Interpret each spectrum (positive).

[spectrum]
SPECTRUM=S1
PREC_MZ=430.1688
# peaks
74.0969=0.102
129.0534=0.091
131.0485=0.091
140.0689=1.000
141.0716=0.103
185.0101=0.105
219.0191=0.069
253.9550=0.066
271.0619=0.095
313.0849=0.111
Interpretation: Not annotated. Retention 1.0 min.

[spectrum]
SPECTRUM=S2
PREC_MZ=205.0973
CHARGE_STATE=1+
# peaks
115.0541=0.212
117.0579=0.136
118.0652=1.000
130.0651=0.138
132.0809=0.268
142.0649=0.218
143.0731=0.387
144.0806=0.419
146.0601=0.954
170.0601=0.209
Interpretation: C11H12N2O2, seen as [M+H]+. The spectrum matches Tryptophan, NC(Cc1c[nH]c2ccccc12)C(=O)O (MSI level 2). Retention 1.1 min.
Peaks: 170.0601: C11H8NO+ loss of H2O + NH3; 146.0601: C9H8NO+ loss of C2H5NO; 144.0806: C10H10N+ loss of CH3NO2; 143.0731: C10H9N+•; 142.0649: C10H8N+ loss of CH5NO2; 132.0809: C9H10N+ (*Cc1c[nH]c2ccccc12); 130.0651: C9H8N+ indolylmethyl (quinolinium); 118.0652: C8H8N+ (*c1c[nH]c2ccccc12); 117.0579: C8H7N+•; 115.0541: C9H7+ loss of C2H6N2O2

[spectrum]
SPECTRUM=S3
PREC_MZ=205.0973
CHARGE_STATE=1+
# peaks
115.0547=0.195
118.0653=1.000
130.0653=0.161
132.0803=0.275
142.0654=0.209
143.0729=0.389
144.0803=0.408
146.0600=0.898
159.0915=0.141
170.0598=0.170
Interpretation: Level 2: Tryptophan | C11H12N2O2 | [M+H]+ | NC(Cc1c[nH]c2ccccc12)C(=O)O. Class: Organoheterocyclic compounds > Indoles and derivatives. Retention 1.2 min.
Peaks: 170.0598: C11H8NO+ loss of H2O + NH3; 159.0915: C10H11N2+ tryptophan immonium; 146.0600: C9H8NO+ loss of C2H5NO; 144.0803: C10H10N+ loss of CH3NO2; 143.0729: C10H9N+•; 142.0654: C10H8N+ loss of CH5NO2; 132.0803: C9H10N+ (*Cc1c[nH]c2ccccc12); 130.0653: C9H8N+ indolylmethyl (quinolinium); 118.0653: C8H8N+ (*c1c[nH]c2ccccc12); 115.0547: C9H7+ loss of C2H6N2O2

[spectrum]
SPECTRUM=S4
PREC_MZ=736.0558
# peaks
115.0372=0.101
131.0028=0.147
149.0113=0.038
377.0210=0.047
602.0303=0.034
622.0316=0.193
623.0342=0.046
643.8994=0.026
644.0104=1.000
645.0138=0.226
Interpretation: Unassigned. Retention 1.4 min.

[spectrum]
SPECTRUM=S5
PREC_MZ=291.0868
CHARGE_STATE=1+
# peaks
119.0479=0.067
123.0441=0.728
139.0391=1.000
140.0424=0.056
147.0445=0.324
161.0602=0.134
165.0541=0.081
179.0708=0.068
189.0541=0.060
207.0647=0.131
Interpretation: Neutral formula C15H14O6 ([M+H]+); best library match epicatechin, SMILES Oc1cc(O)c2c(c1)OC(c1ccc(O)c(O)c1)C(O)C2. Could also be 3`,4,4`,5,7-Pentahydroxyflavan (Oc1cc(O)c2c(c1)OC(c1ccc(O)c(O)c1)CC2O). Retention 2.4 min.
Peaks: 207.0647: C11H11O4+ loss of C4H4O2; 189.0541: C11H9O3+ loss of C4H6O3; 179.0708: C10H11O3+ loss of C5H4O3; 165.0541: C9H9O3+ loss of C6H6O3; 161.0602: C10H9O2+ loss of C5H6O4; 147.0445: C9H7O2+ loss of C6H8O4; 139.0391: C7H7O3+ loss of C8H8O3; 123.0441: C7H7O2+ loss of C8H8O4

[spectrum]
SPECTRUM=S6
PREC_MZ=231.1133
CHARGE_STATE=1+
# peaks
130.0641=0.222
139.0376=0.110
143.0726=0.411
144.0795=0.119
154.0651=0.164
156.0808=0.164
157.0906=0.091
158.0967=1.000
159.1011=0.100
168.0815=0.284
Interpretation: C13H14N2O2, seen as [M+H]+. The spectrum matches Tetrahydroharman-3-carboxylic acid, CC1NC(C(=O)O)Cc2c1[nH]c1ccccc21 (MSI level 2). Compound class: Alkaloids and derivatives / Harmala alkaloids. Retention 2.4 min.
Peaks: 168.0815: C12H10N+ loss of CH5NO2; 158.0967: C11H12N+ loss of C2H3NO2; 156.0808: C11H10N+ loss of C2H5NO2; 154.0651: C11H8N+ loss of C2H7NO2; 143.0726: C10H9N+•

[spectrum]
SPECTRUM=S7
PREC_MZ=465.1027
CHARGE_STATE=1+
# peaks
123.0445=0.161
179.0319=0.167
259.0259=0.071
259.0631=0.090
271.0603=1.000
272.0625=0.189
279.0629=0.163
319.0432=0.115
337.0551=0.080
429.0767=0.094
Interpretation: The ion is C21H21O12+. Estimated probability 0.98. Retention 2.7 min.
Peaks: 337.0551: C15H13O9+ loss of C6H8O3; 271.0603: C15H11O5+ loss of C6H10O7; 123.0445: C7H7O2+

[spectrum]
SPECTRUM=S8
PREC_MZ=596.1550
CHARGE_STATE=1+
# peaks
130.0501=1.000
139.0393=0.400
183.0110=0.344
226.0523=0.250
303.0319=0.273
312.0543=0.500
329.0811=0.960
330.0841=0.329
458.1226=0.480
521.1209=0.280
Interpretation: C25H30N3O12S+; most likely C25H29N3O12S as [M+H]+. No structure assigned. Class: Carboxylic acids and derivatives. Estimated probability 0.97. Retention 2.8 min.
Peaks: 458.1226: C18H24N3O9S+ loss of C7H6O3; 329.0811: C13H17N2O6S+; 312.0543: C13H14NO6S+; 183.0110: C8H7O3S+; 139.0393: C7H7O3+; 130.0501: C5H8NO3+
Structure candidates for C25H29N3O12S [M+H]+, most likely first: NC(CCC(=O)NC(CSc1cc(C2Oc3cc(O)cc(O)c3CC2O)cc(O)c1O)C(=O)NCC(=O)O)C(=O)O (in silico) (8%); NC(CCC(=O)NC(CSc1c(C2Oc3cc(O)cc(O)c3CC2O)ccc(O)c1O)C(=O)NCC(=O)O)C(=O)O (in silico) (7%); not listed (85%)

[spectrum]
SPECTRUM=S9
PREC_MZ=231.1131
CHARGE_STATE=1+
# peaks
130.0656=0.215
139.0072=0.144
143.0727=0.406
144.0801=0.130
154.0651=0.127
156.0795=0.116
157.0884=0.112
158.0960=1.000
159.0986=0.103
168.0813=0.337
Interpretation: Level 2: Tetrahydroharman-3-carboxylic acid | C13H14N2O2 | [M+H]+ | CC1NC(C(=O)O)Cc2c1[nH]c1ccccc21. Retention 3.1 min.
Peaks: 168.0813: C12H10N+ loss of CH5NO2; 158.0960: C11H12N+ loss of C2H3NO2; 157.0884: C11H11N+•; 154.0651: C11H8N+ loss of C2H7NO2; 144.0801: C10H10N+ loss of C3H5NO2; 143.0727: C10H9N+•; 130.0656: C9H8N+ indolylmethyl (quinolinium)

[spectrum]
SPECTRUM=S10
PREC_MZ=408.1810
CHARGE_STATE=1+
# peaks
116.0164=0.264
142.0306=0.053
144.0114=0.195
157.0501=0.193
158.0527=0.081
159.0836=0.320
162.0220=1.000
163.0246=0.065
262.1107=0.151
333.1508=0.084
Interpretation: C16H30N3O7S+; most likely C16H29N3O7S as [M+H]+. No structure assigned. Class: Carboxylic acids and derivatives. Estimated probability 0.95. Retention 3.1 min.
Peaks: 262.1107: C11H20NO4S+ loss of C5H10N2O3; 162.0220: C5H8NO3S+; 159.0836: C8H15OS+; 157.0501: C7H9O4+; 144.0114: C5H6NO2S+; 116.0164: C4H6NOS+
Structure candidates for C16H29N3O7S [M+H]+, most likely first: CCCC(CCO)SCC(NC(=O)CCC(N)C(=O)O)C(=O)NCC(=O)O (30%); not listed (70%)

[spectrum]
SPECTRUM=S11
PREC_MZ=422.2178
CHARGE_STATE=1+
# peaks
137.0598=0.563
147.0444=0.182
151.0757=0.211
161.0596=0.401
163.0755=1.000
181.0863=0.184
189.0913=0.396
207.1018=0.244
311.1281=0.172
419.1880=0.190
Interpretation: C22H32NO7+; most likely C22H28O7 as [M+NH4]+. No structure assigned. Estimated probability 0.97. Retention 3.6 min.
Peaks: 311.1281: C19H19O4+ loss of C3H13NO3; 207.1018: C12H15O3+; 189.0913: C12H13O2+; 181.0863: C10H13O3+; 163.0755: C10H11O2+; 161.0596: C10H9O2+; 151.0757: C9H11O2+; 147.0444: C9H7O2+; 137.0598: C8H9O2+

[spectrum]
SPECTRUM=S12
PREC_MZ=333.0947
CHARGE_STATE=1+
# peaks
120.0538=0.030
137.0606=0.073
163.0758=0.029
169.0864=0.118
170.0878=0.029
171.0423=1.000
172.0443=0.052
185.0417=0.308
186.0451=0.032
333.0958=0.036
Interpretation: C15H18NaO7+; most likely C15H18O7 as [M+Na]+. No structure assigned. Estimated probability 0.95. Retention 3.7 min.
Peaks: 333.0958: precursor; 185.0417: C6H10NaO5+ loss of C9H8O2; 171.0423: C9H8NaO2+ loss of C6H10O5; 169.0864: C9H13O3+ loss of C6H5NaO4; 137.0606: C8H9O2+ loss of C7H9NaO5
Structure candidates for C15H18O7 [M+Na]+, most likely first: 1-O-trans-cinnamoyl-beta-D-glucopyranose, O=C(C=Cc1ccccc1)OC1OC(CO)C(O)C(O)C1O (19%); 2-(2H-chromen-4-yloxy)-6-(hydroxymethyl)oxane-3,4,5-triol, OCC1OC(OC2=CCOc3ccccc32)C(O)C(O)C1O (3%); not listed (78%)

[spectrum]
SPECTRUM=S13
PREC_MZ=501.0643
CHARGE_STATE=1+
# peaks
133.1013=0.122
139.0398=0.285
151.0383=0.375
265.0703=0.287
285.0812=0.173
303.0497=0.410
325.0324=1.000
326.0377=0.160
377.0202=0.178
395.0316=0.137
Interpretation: The ion is C21H18NaO13+. Estimated probability 0.97. Retention 3.9 min.
Peaks: 325.0324: C15H10NaO7+ loss of C6H8O6; 303.0497: C15H11O7+ loss of C6H7NaO6; 265.0703: C13H13O6+; 151.0383: C8H7O3+; 139.0398: C7H7O3+; 133.1013: C10H13+

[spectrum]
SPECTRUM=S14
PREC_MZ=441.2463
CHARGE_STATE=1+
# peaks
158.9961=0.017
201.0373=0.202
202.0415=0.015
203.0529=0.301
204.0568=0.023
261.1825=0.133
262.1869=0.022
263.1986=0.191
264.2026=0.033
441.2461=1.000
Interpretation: C21H38NaO8+; most likely C21H38O8 as [M+Na]+. No structure assigned. Estimated probability 0.97. Retention 4.3 min.
Peaks: 441.2461: precursor; 263.1986: C15H28NaO2+ loss of C6H10O6; 261.1825: C15H26NaO2+ loss of C6H12O6; 203.0529: C6H12NaO6+; 201.0373: C6H10NaO6+

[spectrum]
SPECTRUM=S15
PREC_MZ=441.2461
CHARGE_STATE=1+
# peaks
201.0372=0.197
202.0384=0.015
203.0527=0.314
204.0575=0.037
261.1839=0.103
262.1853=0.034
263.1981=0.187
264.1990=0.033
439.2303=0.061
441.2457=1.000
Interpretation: C21H38NaO8+; most likely C21H38O8 as [M+Na]+. No structure assigned. Estimated probability 0.96. Retention 4.3 min.
Peaks: 441.2457: precursor; 263.1981: C15H28NaO2+ loss of C6H10O6; 203.0527: C6H12NaO6+; 201.0372: C6H10NaO6+

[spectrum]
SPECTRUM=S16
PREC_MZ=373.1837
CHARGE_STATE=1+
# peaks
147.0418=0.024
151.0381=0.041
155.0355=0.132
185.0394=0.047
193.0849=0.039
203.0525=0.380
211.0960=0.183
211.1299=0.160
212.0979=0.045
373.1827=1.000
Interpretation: C16H30NaO8+; most likely C16H30O8 as [M+Na]+. No structure assigned. Estimated probability 0.95. Retention 4.8 min.
Peaks: 373.1827: precursor; 211.1299: C10H20NaO3+ loss of C6H10O5; 203.0525: C6H12NaO6+ loss of C10H18O2

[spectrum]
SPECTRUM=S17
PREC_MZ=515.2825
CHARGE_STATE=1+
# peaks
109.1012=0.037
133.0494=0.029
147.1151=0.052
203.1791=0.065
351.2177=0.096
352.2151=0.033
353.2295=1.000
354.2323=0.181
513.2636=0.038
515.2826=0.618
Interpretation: C24H44NaO10+; most likely C24H44O10 as [M+Na]+. No structure assigned. Estimated probability 0.93. Retention 4.8 min.
Peaks: 515.2826: precursor; 353.2295: C18H34NaO5+ loss of C6H10O5; 203.1791: C15H23+

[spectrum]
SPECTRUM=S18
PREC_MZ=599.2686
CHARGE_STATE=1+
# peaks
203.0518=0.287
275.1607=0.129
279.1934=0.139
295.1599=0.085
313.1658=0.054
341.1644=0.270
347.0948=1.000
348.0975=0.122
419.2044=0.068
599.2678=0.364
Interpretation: C27H44NaO13+; most likely C27H44O13 as [M+Na]+. No structure assigned. Estimated probability 0.96. Retention 4.9 min.
Peaks: 599.2678: precursor; 419.2044: C21H32NaO7+ loss of C6H12O6; 347.0948: C12H20NaO10+; 313.1658: C16H25O6+; 279.1934: C15H28NaO3+

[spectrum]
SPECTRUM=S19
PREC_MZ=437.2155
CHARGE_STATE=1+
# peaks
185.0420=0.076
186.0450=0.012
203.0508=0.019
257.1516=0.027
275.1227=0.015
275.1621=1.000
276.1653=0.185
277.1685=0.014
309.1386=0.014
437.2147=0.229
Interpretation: C21H34NaO8+; most likely C21H34O8 as [M+Na]+. No structure assigned. Estimated probability 0.97. Retention 5.0 min.
Peaks: 437.2147: precursor; 275.1621: C15H24NaO3+ loss of C6H10O5; 185.0420: C6H10NaO5+

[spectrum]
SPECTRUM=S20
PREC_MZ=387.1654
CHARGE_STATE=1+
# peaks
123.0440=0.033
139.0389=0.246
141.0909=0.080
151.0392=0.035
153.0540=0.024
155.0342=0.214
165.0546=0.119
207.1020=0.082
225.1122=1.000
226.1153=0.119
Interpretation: C18H27O9+; most likely C18H26O9 as [M+H]+. No structure assigned. Class: Organooxygen compounds. Estimated probability 0.98. Retention 5.2 min.
Peaks: 225.1122: C12H17O4+ loss of C6H10O5; 207.1020: C12H15O3+ loss of C6H12O6; 165.0546: C9H9O3+; 155.0342: C7H7O4+; 141.0909: C8H13O2+; 139.0389: C7H7O3+

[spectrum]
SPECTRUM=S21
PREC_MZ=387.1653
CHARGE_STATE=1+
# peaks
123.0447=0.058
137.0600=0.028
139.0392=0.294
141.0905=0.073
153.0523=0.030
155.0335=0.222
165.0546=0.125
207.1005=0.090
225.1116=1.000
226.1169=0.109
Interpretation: C18H27O9+; most likely C18H26O9 as [M+H]+. No structure assigned. Estimated probability 0.98. Retention 5.2 min.
Peaks: 225.1116: C12H17O4+ loss of C6H10O5; 165.0546: C9H9O3+; 155.0335: C7H7O4+; 141.0905: C8H13O2+; 139.0392: C7H7O3+; 123.0447: C7H7O2+

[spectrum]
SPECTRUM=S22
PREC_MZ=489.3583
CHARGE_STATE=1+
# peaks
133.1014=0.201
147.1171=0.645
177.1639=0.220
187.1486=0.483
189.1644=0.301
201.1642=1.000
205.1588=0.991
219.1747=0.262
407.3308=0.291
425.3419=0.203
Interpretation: Putatively euscaphic acid (C30H48O5, [M+H]+): CC1CCC2(C(=O)O)CCC3(C)C(=CCC4C5(C)CC(O)C(O)C(C)(C)C5CCC43C)C2C1(C)O Ambiguous: arjunic acid (CC1(C)CCC2(C(=O)O)CCC3(C)C(=CCC4C5(C)CC(O)C(O)C(C)(C)C5CCC43C)C2C1O) fits too. Retention 6.4 min.
Peaks: 425.3419: C29H45O2+ loss of CH2O2 + H2O; 407.3308: C29H43O+ loss of CH6O4; 219.1747: C15H23O+; 205.1588: C14H21O+; 201.1642: C15H21+; 189.1644: C14H21+; 187.1486: C14H19+; 177.1639: C13H21+; 147.1171: C11H15+; 133.1014: C10H13+

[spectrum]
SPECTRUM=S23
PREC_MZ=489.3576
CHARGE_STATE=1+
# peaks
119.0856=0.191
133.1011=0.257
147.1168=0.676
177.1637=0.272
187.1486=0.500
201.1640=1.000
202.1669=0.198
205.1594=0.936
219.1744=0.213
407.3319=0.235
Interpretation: [M+H]+ of euscaphic acid (C30H48O5); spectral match. CC1CCC2(C(=O)O)CCC3(C)C(=CCC4C5(C)CC(O)C(O)C(C)(C)C5CCC43C)C2C1(C)O Ambiguous: arjunic acid (CC1(C)CCC2(C(=O)O)CCC3(C)C(=CCC4C5(C)CC(O)C(O)C(C)(C)C5CCC43C)C2C1O) fits too. Retention 6.4 min.
Peaks: 407.3319: C29H43O+ loss of CH6O4; 219.1744: C15H23O+; 205.1594: C14H21O+; 201.1640: C15H21+; 187.1486: C14H19+; 177.1637: C13H21+; 147.1168: C11H15+; 133.1011: C10H13+; 119.0856: C9H11+

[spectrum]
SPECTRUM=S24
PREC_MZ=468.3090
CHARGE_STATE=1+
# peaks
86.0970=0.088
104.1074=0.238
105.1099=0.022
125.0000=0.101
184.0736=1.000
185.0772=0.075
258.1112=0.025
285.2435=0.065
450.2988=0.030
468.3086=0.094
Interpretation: Level 3: LPC 14:0 | C22H46NO7P | [M+H]+. Retention 6.5 min.
Peaks: 468.3086: precursor; 285.2435: C17H33O3+ loss of C5H14NO4P; 184.0736: C5H15NO4P+; 125.0000: C2H6O4P+; 104.1074: C5H14NO+; 86.0970: C5H12N+

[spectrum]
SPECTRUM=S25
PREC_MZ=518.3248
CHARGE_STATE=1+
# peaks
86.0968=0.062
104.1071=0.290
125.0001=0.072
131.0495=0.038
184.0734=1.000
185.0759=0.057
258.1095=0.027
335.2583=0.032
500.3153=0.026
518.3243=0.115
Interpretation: [M+H]+ of LPC 18:3, C26H48NO7P (rule-based lipid annotation). Retention 6.6 min.
Peaks: 518.3243: precursor; 184.0734: C5H15NO4P+; 125.0001: C2H6O4P+; 104.1071: C5H14NO+; 86.0968: C5H12N+

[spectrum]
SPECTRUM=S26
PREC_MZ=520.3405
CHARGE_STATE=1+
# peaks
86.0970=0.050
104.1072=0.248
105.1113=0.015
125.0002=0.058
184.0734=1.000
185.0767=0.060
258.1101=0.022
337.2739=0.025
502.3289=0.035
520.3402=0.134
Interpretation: LPC 18:2, C26H50NO7P, [M+H]+; lysophosphatidylcholine by its class-specific fragments. Retention 6.9 min.
Peaks: 520.3402: precursor; 184.0734: C5H15NO4P+; 125.0002: C2H6O4P+; 104.1072: C5H14NO+; 86.0970: C5H12N+

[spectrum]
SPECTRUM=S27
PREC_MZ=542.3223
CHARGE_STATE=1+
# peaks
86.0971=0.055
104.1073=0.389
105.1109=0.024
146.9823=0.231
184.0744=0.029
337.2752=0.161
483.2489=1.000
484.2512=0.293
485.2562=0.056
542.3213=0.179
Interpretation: C26H50NNaO7P+; most likely C26H50NO7P as [M+Na]+. No structure assigned. Estimated probability 0.99. Retention 6.9 min.
Peaks: 542.3213: precursor; 483.2489: C23H41NaO7P+ loss of C3H9N; 337.2752: C21H37O3+; 146.9823: C2H5NaO4P+; 104.1073: C5H14NO+; 86.0971: C5H12N+

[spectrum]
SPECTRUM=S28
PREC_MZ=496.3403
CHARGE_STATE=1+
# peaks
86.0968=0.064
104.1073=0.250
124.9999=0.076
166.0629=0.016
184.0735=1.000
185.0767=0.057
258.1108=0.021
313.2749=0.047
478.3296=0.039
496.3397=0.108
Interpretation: [M+H]+ of LPC 16:0, C24H50NO7P (rule-based lipid annotation). Retention 7.1 min.
Peaks: 496.3397: precursor; 313.2749: C19H37O3+ loss of C5H14NO4P; 184.0735: C5H15NO4P+; 124.9999: C2H6O4P+; 104.1073: C5H14NO+; 86.0968: C5H12N+

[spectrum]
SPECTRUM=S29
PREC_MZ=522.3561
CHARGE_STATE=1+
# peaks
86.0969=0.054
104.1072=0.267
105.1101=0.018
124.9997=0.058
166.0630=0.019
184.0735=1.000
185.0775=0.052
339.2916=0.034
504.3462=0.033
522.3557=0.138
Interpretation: LPC 18:1, C26H52NO7P, [M+H]+; lysophosphatidylcholine by its class-specific fragments. Retention 7.2 min.
Peaks: 522.3557: precursor; 184.0735: C5H15NO4P+; 124.9997: C2H6O4P+; 104.1072: C5H14NO+; 86.0969: C5H12N+

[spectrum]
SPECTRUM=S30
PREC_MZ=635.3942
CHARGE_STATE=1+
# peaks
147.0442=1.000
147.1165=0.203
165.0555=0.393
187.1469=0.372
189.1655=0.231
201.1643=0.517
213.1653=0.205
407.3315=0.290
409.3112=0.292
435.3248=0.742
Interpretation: C39H55O7+; most likely C39H54O7 as [M+H]+. No structure assigned. Estimated probability 0.96. Retention 7.3 min.
Peaks: 435.3248: C30H43O2+; 409.3112: C28H41O2+; 407.3315: C29H43O+; 201.1643: C15H21+; 165.0555: C9H9O3+; 147.1165: C11H15+; 147.0442: C9H7O2+

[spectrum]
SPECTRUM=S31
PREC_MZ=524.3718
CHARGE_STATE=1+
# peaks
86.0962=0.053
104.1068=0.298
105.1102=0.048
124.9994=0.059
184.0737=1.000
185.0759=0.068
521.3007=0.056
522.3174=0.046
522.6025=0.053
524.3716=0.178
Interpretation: lysophosphatidylcholine; LPC 18:0; C26H54NO7P; [M+H]+. Retention 7.7 min.
Peaks: 524.3716: precursor; 184.0737: C5H15NO4P+; 124.9994: C2H6O4P+; 104.1068: C5H14NO+; 86.0962: C5H12N+

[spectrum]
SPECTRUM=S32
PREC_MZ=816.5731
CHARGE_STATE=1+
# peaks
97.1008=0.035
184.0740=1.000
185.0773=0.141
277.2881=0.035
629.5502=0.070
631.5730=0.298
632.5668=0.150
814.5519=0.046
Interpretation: C44H83NO10P+; most likely C44H82NO10P as [M+H]+. No structure assigned. Class: Glycerophospholipids. Estimated probability 0.94. Retention 8.7 min.
Peaks: 629.5502: C41H73O4+ loss of C3H10NO6P; 184.0740: C5H15NO4P+

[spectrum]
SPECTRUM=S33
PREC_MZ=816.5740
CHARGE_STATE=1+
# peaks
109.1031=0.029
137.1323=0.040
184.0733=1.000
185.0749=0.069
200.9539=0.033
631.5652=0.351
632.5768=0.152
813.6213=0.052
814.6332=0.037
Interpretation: Level 3: PS 38:2 | C44H82NO10P | [M+H]+. Retention 8.8 min.
Peaks: 632.5768: C37H79NO4P+ loss of C7H4O6; 631.5652: C41H75O4+ loss of C3H8NO6P

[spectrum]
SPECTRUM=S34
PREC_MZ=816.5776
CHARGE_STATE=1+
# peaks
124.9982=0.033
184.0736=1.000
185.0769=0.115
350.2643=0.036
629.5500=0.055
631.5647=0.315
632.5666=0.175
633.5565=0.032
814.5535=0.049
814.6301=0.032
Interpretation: Level 3: PS 38:2 | C44H82NO10P | [M+H]+. Retention 8.8 min.
Peaks: 631.5647: C41H75O4+ loss of C3H8NO6P; 629.5500: C41H73O4+ loss of C3H10NO6P

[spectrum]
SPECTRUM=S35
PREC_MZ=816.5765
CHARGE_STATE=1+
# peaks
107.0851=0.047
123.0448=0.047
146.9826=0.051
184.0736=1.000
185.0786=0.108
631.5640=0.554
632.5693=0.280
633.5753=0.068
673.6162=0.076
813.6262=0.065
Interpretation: C44H83NO10P+; most likely C44H82NO10P as [M+H]+. No structure assigned. Estimated probability 0.96. Retention 9.0 min.
Peaks: 184.0736: C5H15NO4P+; 123.0448: C7H7O2+; 107.0851: C8H11+

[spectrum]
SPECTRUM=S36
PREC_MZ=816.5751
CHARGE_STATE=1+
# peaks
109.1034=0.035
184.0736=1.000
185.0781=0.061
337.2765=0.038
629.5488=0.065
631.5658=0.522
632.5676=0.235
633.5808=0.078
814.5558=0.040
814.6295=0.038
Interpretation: PS 38:2, C44H82NO10P, [M+H]+; phosphatidylserine by its class-specific fragments. Retention 9.2 min.
Peaks: 633.5808: C41H77O4+ loss of C3H6NO6P; 631.5658: C41H75O4+ loss of C3H8NO6P

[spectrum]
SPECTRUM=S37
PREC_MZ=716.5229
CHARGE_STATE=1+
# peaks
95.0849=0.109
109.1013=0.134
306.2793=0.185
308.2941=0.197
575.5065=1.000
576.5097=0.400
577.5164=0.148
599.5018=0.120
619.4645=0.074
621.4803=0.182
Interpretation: Level 3: PE 34:2 | C39H74NO8P | [M+H]+. Retention 9.5 min.
Peaks: 306.2793: C20H36NO+; 109.1013: C8H13+; 95.0849: C7H11+

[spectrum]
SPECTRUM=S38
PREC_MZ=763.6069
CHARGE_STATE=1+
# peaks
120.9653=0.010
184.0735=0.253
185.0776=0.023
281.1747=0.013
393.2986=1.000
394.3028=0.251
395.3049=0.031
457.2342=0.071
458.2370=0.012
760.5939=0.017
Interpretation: The ion is C44H84NaO8+. Class: Fatty Acyls. Estimated probability 0.99. Retention 9.8 min.
Peaks: 393.2986: C22H42NaO4+; 184.0735: C9H12O4+•

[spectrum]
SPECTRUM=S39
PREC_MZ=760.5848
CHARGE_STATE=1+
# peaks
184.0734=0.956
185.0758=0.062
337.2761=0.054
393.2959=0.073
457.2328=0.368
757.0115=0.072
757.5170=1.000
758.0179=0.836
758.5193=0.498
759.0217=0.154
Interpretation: Fragments are those of a phosphatidylcholine. Mass fits PC 34:1, C42H82NO8P, as [M+H]+. Retention 10.0 min.
Peaks: 184.0734: C5H15NO4P+

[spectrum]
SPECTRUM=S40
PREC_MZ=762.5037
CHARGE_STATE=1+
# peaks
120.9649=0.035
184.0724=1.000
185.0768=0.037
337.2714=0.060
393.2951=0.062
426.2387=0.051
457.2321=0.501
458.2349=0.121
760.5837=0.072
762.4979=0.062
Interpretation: The ion is C41H74NNaO8P+. Class: Glycerophospholipids. Estimated probability 0.93. Retention 10.1 min.
Peaks: 762.4979: precursor; 457.2321: C21H39NaO7P+; 426.2387: C20H38NNaO5P+; 337.2714: C19H38NaO3+; 184.0724: C9H12O4+•

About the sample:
Source given for the study: food metagenome
MS platform: maXis
Preparation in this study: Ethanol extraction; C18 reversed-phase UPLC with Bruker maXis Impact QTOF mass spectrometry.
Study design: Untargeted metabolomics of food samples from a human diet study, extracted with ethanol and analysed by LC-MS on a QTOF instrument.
Material: food
Method: C18 RP-UPLC, Bruker maXis Impact QTOF
Extract: ethanol
Project: ONR - Human Diet - QTOF
Accession: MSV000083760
